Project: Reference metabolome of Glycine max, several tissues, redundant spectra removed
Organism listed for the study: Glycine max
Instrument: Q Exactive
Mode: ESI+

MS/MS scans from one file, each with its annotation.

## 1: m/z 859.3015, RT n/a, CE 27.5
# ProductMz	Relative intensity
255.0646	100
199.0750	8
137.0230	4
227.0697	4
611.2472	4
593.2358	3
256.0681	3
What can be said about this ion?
Unknown.

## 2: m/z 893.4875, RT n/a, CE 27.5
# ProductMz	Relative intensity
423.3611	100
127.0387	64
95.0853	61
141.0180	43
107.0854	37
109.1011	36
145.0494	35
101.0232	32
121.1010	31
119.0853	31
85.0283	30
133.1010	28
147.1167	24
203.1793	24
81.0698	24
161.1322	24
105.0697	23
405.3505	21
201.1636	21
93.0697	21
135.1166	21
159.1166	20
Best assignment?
Ion formula probably C47H73O16+.
Assigned peaks: 81.0698 C6H9+ | 85.0283 C4H5O2+ | 93.0697 C7H9+ | 95.0853 C7H11+ | 101.0232 C4H5O3+ | 105.0697 C8H9+ | 107.0854 C8H11+ | 109.1011 C8H13+ | 119.0853 C9H11+ | 121.1010 C9H13+ | 127.0387 C6H7O3+ | 133.1010 C10H13+ | 135.1166 C10H15+ | 141.0180 C6H5O4+ | 145.0494 C6H9O4+ | 147.1167 C11H15+ | 159.1166 C12H15+ | 161.1322 C12H17+ | 201.1636 C15H21+ | 203.1793 C15H23+ | 405.3505 C30H45+ | 423.3611 C30H47O+

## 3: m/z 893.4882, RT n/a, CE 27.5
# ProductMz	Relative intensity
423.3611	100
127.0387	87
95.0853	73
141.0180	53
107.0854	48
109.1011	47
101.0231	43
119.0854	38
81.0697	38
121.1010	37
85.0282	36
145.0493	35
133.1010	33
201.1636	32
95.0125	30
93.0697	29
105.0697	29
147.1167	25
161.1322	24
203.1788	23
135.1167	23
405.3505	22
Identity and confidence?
Ion formula probably C47H73O16+.
Assigned peaks: 81.0697 C6H9+ | 85.0282 C4H5O2+ | 93.0697 C7H9+ | 95.0125 C5H3O2+ | 95.0853 C7H11+ | 101.0231 C4H5O3+ | 105.0697 C8H9+ | 107.0854 C8H11+ | 109.1011 C8H13+ | 119.0854 C9H11+ | 121.1010 C9H13+ | 127.0387 C6H7O3+ | 133.1010 C10H13+ | 135.1167 C10H15+ | 141.0180 C6H5O4+ | 145.0493 C6H9O4+ | 147.1167 C11H15+ | 161.1322 C12H17+ | 201.1636 C15H21+ | 203.1788 C15H23+ | 405.3505 C30H45+ | 423.3611 C30H47O+
